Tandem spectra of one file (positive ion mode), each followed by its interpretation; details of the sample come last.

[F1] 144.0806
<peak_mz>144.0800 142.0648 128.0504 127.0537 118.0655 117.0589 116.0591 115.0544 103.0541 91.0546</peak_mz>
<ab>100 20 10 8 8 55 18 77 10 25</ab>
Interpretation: Composition C10H10N+; not identified further. Class: Indoles and derivatives. RT 1.2 min.
Assigned peaks: 144.0800 precursor; 127.0537 C10H7+ (NH3 lost); 118.0655 C8H8N+ (C2H2 lost); 115.0544 C9H7+ (CH3N lost); 103.0541 C8H7+ (C2H3N lost); 91.0546 C7H7+ (C3H3N lost)

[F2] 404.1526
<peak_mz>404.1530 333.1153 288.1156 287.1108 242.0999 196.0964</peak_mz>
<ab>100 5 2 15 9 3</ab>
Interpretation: Ion C15H27NNaO10+, likely [M+Na]+ of C15H27NO10; structure open. RT 0.7 min.
Possible structures for C15H27NO10 [M+Na]+ (probability): 0.19 CC(C)(COC1OC(CO)C(O)C(O)C1O)C(O)C(=O)NCCC(=O)O; 0.81 something else
Assigned peaks: 404.1530 precursor; 333.1153 C12H22NaO9+ (C3H5NO lost); 242.0999 C9H17NNaO5+; 196.0964 C10H14NO3+

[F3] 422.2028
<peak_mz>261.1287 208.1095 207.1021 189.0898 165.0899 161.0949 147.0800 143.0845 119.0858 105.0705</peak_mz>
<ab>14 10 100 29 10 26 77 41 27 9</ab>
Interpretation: Ion C18H32NO10+, likely [M+NH4]+ of C18H28O10; structure open. RT 1.0 min.
Assigned peaks: 207.1021 C12H15O3+; 189.0898 C12H13O2+; 165.0899 C10H13O2+; 161.0949 C11H13O+; 147.0800 C10H11O+; 143.0845 C11H11+; 119.0858 C9H11+; 105.0705 C8H9+

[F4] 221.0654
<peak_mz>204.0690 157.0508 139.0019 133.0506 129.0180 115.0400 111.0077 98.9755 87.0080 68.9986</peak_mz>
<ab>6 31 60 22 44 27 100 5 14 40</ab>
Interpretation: Composition C8H13O7+; not identified further. This ion alone may not settle the call. RT 0.8 min.
Assigned peaks: 129.0180 C5H5O4+ (C3H8O3 lost); 111.0077 C5H3O3+; 87.0080 C3H3O3+

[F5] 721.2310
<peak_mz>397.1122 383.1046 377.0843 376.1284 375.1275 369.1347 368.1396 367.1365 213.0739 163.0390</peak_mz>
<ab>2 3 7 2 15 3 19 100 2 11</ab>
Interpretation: Ion C32H42NaO17+, likely [M+Na]+ of C32H42O17; structure open. RT 2.1 min.
Assigned peaks: 163.0390 C9H7O3+

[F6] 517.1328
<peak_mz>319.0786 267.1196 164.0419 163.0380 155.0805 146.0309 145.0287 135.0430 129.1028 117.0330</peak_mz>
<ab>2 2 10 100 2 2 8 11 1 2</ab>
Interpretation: [M+H]+ of C25H24O12: Isochlorogenic acid A, O=C(C=Cc1ccc(O)c(O)c1)OC1CC(O)(C(=O)O)CC(OC(=O)C=Cc2ccc(O)c(O)c2)C1O, or an isomer much like it. Class: Organooxygen compounds. RT 3.9 min.
Possible structures for C25H24O12 [M+H]+ (probability): 0.42 Isochlorogenic acid A, O=C(C=Cc1ccc(O)c(O)c1)OC1CC(O)(C(=O)O)CC(OC(=O)C=Cc2ccc(O)c(O)c2)C1O; 0.17 3,4-di-O-caffeoylquinic acid, O=C(C=Cc1ccc(O)c(O)c1)OC1CC(O)(C(=O)O)CC(O)C1OC(=O)C=Cc1ccc(O)c(O)c1; 0.13 Cynarin, O=C(C=Cc1ccc(O)c(O)c1)OC1CC(OC(=O)C=Cc2ccc(O)c(O)c2)(C(=O)O)CC(O)C1O; 0.06 1,4-Dicaffeoylquinic acid, O=C(C=Cc1ccc(O)c(O)c1)OC1C(O)CC(OC(=O)C=Cc2ccc(O)c(O)c2)(C(=O)O)CC1O; 0.22 something else
Assigned peaks: 163.0380 C9H7O3+; 145.0287 C9H5O2+; 135.0430 C8H7O2+

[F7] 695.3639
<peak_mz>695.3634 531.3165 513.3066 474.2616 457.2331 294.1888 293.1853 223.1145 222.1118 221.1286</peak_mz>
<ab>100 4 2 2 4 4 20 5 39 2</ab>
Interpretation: Ion C37H51N4O9+, likely [M+H]+ of C37H50N4O9; structure open. Class: Phenols. RT 3.7 min.
Possible structures for C37H50N4O9 [M+H]+ (probability): 0.19 NCCCN(CCCCN(CCCNC(=O)CCc1ccc(O)c(O)c1)C(=O)CCc1ccc(O)c(O)c1)C(=O)CCc1ccc(O)c(O)c1; 0.19 O=C(CCc1ccc(O)c(O)c1)NCCCNCCCCN(CCCNC(=O)CCc1ccc(O)c(O)c1)C(=O)CCc1ccc(O)c(O)c1 (in silico); 0.62 something else
Assigned peaks: 695.3634 precursor; 531.3165 C28H43N4O6+; 457.2331 C25H33N2O6+; 293.1853 C16H25N2O3+; 222.1118 C12H16NO3+; 221.1286 C12H17N2O2+

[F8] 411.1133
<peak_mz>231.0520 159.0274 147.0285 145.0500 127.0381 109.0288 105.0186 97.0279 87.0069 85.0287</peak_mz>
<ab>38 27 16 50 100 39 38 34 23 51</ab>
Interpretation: Ion formula probably C15H23O13+. RT 3.3 min.
Possible structures for C15H24O14 [M+H-H2O]+ (probability): 0.11 O=C(O)CC(=O)OCC1OC(OC2C(CO)OC(O)C(O)C2O)C(O)C(O)C1O (in silico); 0.06 O=C(O)CC(=O)OCC1OC(OCC2OC(O)C(O)C(O)C2O)C(O)C(O)C1O (in silico); 0.83 something else
Assigned peaks: 147.0285 C5H7O5+; 145.0500 C6H9O4+; 127.0381 C6H7O3+; 109.0288 C6H5O2+; 105.0186 C3H5O4+; 97.0279 C5H5O2+; 87.0069 C3H3O3+; 85.0287 C4H5O2+

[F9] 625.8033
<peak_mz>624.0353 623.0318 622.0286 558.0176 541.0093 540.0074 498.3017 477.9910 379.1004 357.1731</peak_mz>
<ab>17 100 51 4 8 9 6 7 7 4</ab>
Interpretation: Unknown. RT 2.9 min.

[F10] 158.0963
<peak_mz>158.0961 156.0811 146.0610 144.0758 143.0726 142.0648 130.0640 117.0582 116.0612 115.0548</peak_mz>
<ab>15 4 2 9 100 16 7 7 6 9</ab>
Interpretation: Composition C11H12N+; not identified further. Possibly formed in the source. RT 3.0 min.
Assigned peaks: 158.0961 precursor; 143.0726 C10H9N+•; 142.0648 C10H8N+ (CH4 lost); 130.0640 C9H8N+ (C2H4 lost); 115.0548 C9H7+ (C2H5N lost)

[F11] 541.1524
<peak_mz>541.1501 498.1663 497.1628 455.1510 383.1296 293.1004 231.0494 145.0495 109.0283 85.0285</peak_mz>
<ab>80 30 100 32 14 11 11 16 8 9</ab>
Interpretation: Ion C22H30NaO14+, likely [M+Na]+ of C22H30O14; structure open. RT 3.3 min.
Possible structures for C22H30O14 [M+Na]+ (probability): 0.14 O=C(O)CC(=O)OCC1OC(OCC2OC(OCc3ccccc3)C(O)C(O)C2O)C(O)C(O)C1O (in silico); 0.86 something else
Assigned peaks: 541.1501 precursor; 497.1628 C21H30NaO12+ (CO2 lost); 455.1510 C19H28NaO11+ (C3H2O3 lost); 383.1296 C16H24NaO9+; 231.0494 C9H11O7+; 145.0495 C6H9O4+; 109.0283 C6H5O2+; 85.0285 C4H5O2+

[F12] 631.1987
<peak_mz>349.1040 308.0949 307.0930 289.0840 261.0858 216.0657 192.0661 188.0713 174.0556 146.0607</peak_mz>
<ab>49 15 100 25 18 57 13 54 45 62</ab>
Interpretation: Ion C26H35N2O16+, likely [M+H]+ of C26H34N2O16; structure open. RT 0.6 min.
Possible structures for C26H34N2O16 [M+H]+ (probability): 0.10 O=C(O)CC(NC(=O)CC1C(=O)N(C2OC(CO)C(OC3OC(CO)C(O)C(O)C3O)C(O)C2O)c2ccccc21)C(=O)O; 0.03 O=C(O)CC(NC(=O)Cc1cn(C2OC(CO)C(O)C(O)C2OC2OC(CO)C(O)C(O)C2O)c2cccc(O)c12)C(=O)O (in silico); 0.87 something else
Assigned peaks: 349.1040 C16H17N2O7+; 307.0930 C14H15N2O6+; 289.0840 C19H13O3+; 261.0858 C13H13N2O4+; 216.0657 C12H10NO3+; 192.0661 C10H10NO3+; 188.0713 C11H10NO2+; 174.0556 C10H8NO2+; 146.0607 C9H8NO+

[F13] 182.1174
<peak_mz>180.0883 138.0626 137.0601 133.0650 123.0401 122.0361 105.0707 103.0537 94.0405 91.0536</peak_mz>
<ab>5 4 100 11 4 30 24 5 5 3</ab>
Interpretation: Composition C10H16NO2+; not identified further. Class: Phenols. RT 0.6 min.
Assigned peaks: 137.0601 C8H9O2+ (C2H7N lost); 133.0650 C9H9O+ (CH7NO lost); 122.0361 C7H6O2+•; 105.0707 C8H9+ (C2H7NO2 lost); 103.0537 C8H7+ (C2H9NO2 lost)

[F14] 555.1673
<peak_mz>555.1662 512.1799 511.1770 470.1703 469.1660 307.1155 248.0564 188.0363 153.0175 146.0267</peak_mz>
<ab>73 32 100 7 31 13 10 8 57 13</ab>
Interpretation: Ion C23H32NaO14+, likely [M+Na]+ of C23H32O14; structure open. Class: Organooxygen compounds. RT 3.6 min.
Assigned peaks: 555.1662 precursor; 511.1770 C22H32NaO12+ (CO2 lost); 469.1660 C20H30NaO11+ (C3H2O3 lost); 153.0175 C7H5O4+

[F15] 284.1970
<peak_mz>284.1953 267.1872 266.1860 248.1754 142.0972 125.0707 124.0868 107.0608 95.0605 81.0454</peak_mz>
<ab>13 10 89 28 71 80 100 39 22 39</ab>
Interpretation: Composition C14H26N3O3+; not identified further. RT 0.9 min.
Assigned peaks: 284.1953 precursor; 266.1860 C14H24N3O2+ (H2O lost); 248.1754 C14H22N3O+ (2 H2O lost); 142.0972 C6H12N3O+; 125.0707 C6H9N2O+; 124.0868 C6H10N3+; 107.0608 C6H7N2+; 95.0605 C5H7N2+; 81.0454 C4H5N2+

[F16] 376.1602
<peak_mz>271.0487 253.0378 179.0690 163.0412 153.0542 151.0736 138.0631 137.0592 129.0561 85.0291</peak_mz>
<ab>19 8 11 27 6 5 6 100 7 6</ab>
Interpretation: Composition C16H26NO9+; not identified further. RT 2.3 min.
Assigned peaks: 179.0690 C10H11O3+; 153.0542 C8H9O3+; 137.0592 C8H9O2+; 85.0291 C4H5O2+

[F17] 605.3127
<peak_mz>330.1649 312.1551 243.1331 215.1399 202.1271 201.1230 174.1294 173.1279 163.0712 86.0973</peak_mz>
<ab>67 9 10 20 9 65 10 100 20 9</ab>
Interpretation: Ion C25H45N6O11+, likely [M+H]+ of C25H44N6O11; structure open. Class: Polypeptides. RT 3.2 min.
Assigned peaks: 330.1649 C14H24N3O6+; 312.1551 C14H22N3O5+; 243.1331 C11H19N2O4+; 215.1399 C10H19N2O3+; 201.1230 C9H17N2O3+; 173.1279 C8H17N2O2+; 163.0712 C5H11N2O4+; 86.0973 C5H12N+

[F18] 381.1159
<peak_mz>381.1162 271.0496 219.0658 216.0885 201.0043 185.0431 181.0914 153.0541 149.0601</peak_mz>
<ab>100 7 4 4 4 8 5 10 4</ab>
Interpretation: Ion C16H22NaO9+, likely [M+Na]+ of C16H22O9; structure open. This ion alone may not settle the call. RT 2.3 min.
Assigned peaks: 381.1162 precursor; 219.0658 C12H11O4+; 185.0431 C8H9O5+; 153.0541 C8H9O3+; 149.0601 C9H9O2+

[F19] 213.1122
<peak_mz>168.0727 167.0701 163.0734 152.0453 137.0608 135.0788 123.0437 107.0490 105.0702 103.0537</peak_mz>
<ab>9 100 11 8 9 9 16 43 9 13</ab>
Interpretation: Ion C11H17O4+, likely [M+H]+ of C11H16O4; structure open. Class: Phenols. RT 3.1 min.
Assigned peaks: 167.0701 C9H11O3+ (C2H6O lost); 123.0437 C7H7O2+ (C4H10O2 lost); 107.0490 C7H7O+; 105.0702 C8H9+; 103.0537 C8H7+

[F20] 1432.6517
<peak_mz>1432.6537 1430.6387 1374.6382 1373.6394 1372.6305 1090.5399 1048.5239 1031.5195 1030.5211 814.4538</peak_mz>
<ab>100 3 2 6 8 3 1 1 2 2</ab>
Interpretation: No confident match or formula. RT 3.9 min.

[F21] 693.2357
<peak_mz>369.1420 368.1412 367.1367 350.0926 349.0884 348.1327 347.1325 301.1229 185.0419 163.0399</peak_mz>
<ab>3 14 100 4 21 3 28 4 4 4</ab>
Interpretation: Ion C31H42NaO16+, likely [M+Na]+ of C31H42O16; structure open. RT 2.0 min.
Assigned peaks: 349.0884 C15H18NaO8+

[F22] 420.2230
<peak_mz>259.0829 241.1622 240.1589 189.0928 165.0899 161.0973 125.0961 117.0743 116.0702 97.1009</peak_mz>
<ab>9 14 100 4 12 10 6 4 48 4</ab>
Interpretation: Ion C19H34NO9+, likely [M+H]+ of C19H33NO9; structure open. Class: Fatty Acyls. RT 3.5 min.
Assigned peaks: 240.1589 C13H22NO3+; 165.0899 C10H13O2+; 125.0961 C8H13O+; 116.0702 C5H10NO2+; 97.1009 C7H13+

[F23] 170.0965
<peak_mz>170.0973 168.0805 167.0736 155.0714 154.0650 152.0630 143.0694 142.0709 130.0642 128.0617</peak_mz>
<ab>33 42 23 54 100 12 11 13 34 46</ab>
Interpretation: Composition C12H12N+; not identified further. RT 2.9 min.
Assigned peaks: 170.0973 precursor; 154.0650 C11H8N+ (CH4 lost); 130.0642 C9H8N+ (C3H4 lost); 128.0617 C10H8+•

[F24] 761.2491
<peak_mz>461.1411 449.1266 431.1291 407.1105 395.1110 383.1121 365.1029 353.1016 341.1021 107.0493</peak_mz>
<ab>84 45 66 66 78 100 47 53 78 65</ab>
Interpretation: Ion C33H45O20+, likely [M+H]+ of C33H44O20; structure open. RT 3.4 min.
Assigned peaks: 461.1411 C23H25O10+; 449.1266 C18H25O13+; 407.1105 C23H19O7+; 395.1110 C22H19O7+; 383.1121 C21H19O7+; 365.1029 C21H17O6+; 353.1016 C20H17O6+; 341.1021 C19H17O6+; 107.0493 C7H7O+

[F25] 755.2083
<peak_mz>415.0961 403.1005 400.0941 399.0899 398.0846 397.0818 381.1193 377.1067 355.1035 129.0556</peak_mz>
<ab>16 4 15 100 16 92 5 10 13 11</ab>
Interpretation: Unassigned. RT 2.4 min.

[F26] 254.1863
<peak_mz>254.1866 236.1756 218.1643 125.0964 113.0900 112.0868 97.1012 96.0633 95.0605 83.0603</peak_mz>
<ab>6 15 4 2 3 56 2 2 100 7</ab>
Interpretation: Ion C13H24N3O2+, likely [M+H]+ of C13H23N3O2; structure open. RT 1.2 min.
Possible structures for C13H23N3O2 [M+H]+ (probability): 0.13 CCCCCC(O)CC(=O)NCCc1cnc[nH]1 (in silico); 0.87 something else
Assigned peaks: 254.1866 precursor; 236.1756 C13H22N3O+ (H2O lost); 218.1643 C13H20N3+ (2 H2O lost); 112.0868 C5H10N3+; 95.0605 C5H7N2+; 83.0603 C4H7N2+

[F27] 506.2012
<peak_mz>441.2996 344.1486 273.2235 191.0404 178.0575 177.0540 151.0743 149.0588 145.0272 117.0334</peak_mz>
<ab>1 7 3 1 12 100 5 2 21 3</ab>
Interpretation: Composition C25H32NO10+; not identified further. Class: Organooxygen compounds. RT 3.9 min.
Assigned peaks: 344.1486 C19H22NO5+; 177.0540 C10H9O3+; 151.0743 C9H11O2+

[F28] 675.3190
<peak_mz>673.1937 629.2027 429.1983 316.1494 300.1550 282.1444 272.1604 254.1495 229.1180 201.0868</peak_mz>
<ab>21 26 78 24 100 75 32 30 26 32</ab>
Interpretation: Ion C28H47N6O13+, likely [M+H]+ of C28H46N6O13; structure open. RT 3.3 min.
Possible structures for C28H46N6O13 [M+H]+ (probability): 0.15 CC(=O)NC(C)C(=O)NC(CO)C(=O)NC(C(=O)NC(CCC(=O)O)C(=O)NC(C(=O)NC(CCC(=O)O)C(=O)O)C(C)C)C(C)C (in silico); 0.85 something else
Assigned peaks: 316.1494 C13H22N3O6+; 300.1550 C13H22N3O5+; 282.1444 C13H20N3O4+; 272.1604 C12H22N3O4+; 254.1495 C12H20N3O3+; 201.0868 C8H13N2O4+

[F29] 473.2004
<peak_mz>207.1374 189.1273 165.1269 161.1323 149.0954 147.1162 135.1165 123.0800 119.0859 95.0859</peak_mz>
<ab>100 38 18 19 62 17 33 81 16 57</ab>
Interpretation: Ion C22H33O11+, likely [M+H]+ of C22H32O11; structure open. RT 3.7 min.
Assigned peaks: 207.1374 C13H19O2+; 189.1273 C13H17O+; 165.1269 C11H17O+; 161.1323 C12H17+; 149.0954 C10H13O+; 147.1162 C11H15+; 135.1165 C10H15+; 123.0800 C8H11O+; 119.0859 C9H11+; 95.0859 C7H11+

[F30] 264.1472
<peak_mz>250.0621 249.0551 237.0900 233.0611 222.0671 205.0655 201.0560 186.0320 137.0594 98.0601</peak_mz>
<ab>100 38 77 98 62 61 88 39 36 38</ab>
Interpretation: Unassigned. RT 3.2 min.

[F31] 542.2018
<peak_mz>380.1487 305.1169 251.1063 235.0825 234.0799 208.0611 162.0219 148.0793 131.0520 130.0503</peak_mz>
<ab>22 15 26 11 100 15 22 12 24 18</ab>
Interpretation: Ion C20H36N3O12S+, likely [M+H]+ of C20H35N3O12S; structure open. Class: Carboxylic acids and derivatives. RT 0.5 min.
Assigned peaks: 380.1487 C14H26N3O7S+; 234.0799 C9H16NO4S+; 208.0611 C10H10NO4+; 162.0219 C5H8NO3S+; 148.0793 C6H14NOS+; 131.0520 C6H11OS+; 130.0503 C5H8NO3+

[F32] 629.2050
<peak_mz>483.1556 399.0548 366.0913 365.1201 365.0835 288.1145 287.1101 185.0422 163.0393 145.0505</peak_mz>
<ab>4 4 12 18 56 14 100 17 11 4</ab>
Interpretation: Ion C26H38NaO16+, likely [M+Na]+ of C26H38O16; structure open. RT 1.8 min.
Assigned peaks: 366.0913 C15H19NaO9+•; 365.1201 C16H22NaO8+; 365.0835 C15H18NaO9+; 287.1101 C11H20NaO7+; 185.0422 C6H10NaO5+; 163.0393 C9H7O3+

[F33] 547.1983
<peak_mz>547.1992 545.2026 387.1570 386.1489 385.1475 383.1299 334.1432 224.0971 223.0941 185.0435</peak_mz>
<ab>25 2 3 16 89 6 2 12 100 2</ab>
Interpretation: Ion C22H36NaO14+, likely [M+Na]+ of C22H36O14; structure open. RT 3.3 min.
Assigned peaks: 547.1992 precursor; 385.1475 C16H26NaO9+; 383.1299 C16H24NaO9+; 223.0941 C10H16NaO4+

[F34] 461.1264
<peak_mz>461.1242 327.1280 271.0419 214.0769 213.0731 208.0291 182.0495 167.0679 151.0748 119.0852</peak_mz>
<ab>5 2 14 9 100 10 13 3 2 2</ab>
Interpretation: Ion C17H26NaO13+, likely [M+Na]+ of C17H26O13; structure open. RT 3.3 min.
Assigned peaks: 461.1242 precursor; 271.0419 C9H12NaO8+; 213.0731 C8H14NaO5+

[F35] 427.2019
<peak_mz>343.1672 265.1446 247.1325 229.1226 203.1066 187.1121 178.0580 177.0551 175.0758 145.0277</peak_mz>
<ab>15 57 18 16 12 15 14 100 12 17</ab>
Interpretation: Not annotated. RT 1.9 min.

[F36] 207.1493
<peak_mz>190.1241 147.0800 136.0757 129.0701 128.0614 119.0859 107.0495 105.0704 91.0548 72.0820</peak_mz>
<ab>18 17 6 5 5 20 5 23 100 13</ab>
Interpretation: Ion C12H19N2O+, likely [M+H]+ of C12H18N2O; structure open. Class: Benzene and substituted derivatives. RT 1.1 min.
Possible structures for C12H18N2O [M+H]+ (probability): 0.05 N-(4-aminobutyl)-2-phenylacetamide, NCCCCNC(=O)Cc1ccccc1 (in silico); 0.05 N-(2-aminoethyl)-4-phenylbutanamide, NCCNC(=O)CCCc1ccccc1; 0.90 something else
Assigned peaks: 147.0800 C10H11O+ (C2H8N2 lost); 136.0757 C8H10NO+ (C4H9N lost); 129.0701 C10H9+ (C2H10N2O lost); 119.0859 C9H11+ (C3H8N2O lost); 107.0495 C7H7O+; 105.0704 C8H9+; 91.0548 C7H7+

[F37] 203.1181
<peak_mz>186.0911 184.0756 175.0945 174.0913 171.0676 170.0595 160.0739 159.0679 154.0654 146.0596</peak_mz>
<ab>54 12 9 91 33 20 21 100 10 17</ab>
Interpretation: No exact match. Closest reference: Tetrahydroharmine, COc1ccc2c3c([nH]c2c1)C(C)NCC3 ([M+H]+ 217.1335), shifted by -14.0157 (-CH2). That gives C12H14N2O ([M+H]+). Most simply one CH2 fewer (demethylated form or lower homolog), position undetermined. The scaffold is a hypothesis. RT 0.5 min.
Assigned peaks: 186.0911 C12H12NO+ (NH3 lost); 174.0913 C11H12NO+ (CH3N lost); 171.0676 C11H9NO+•; 159.0679 C10H9NO+•; 154.0654 C11H8N+ (CH7NO lost); 146.0596 C9H8NO+ (C3H7N lost)

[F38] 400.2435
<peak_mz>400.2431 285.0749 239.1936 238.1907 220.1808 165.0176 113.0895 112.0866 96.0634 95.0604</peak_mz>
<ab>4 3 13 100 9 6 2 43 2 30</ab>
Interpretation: Ion C19H34N3O6+, likely [M+H]+ of C19H33N3O6; structure open. RT 3.9 min.
Possible structures for C19H33N3O6 [M+H]+ (probability): 0.18 CCCCCCCC(=O)NCCc1cncn1C1OC(CO)C(O)C(O)C1O (in silico); 0.82 something else
Assigned peaks: 400.2431 precursor; 238.1907 C13H24N3O+; 220.1808 C13H22N3+; 165.0176 C8H5O4+; 112.0866 C5H10N3+; 95.0604 C5H7N2+

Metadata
Source given for the study: food metagenome
MS platform: maXis
Extract: ethanol
Material: food and beverage
Method: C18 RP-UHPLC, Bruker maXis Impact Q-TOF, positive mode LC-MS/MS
Project: Global Foodomics dataset 3500
Accession: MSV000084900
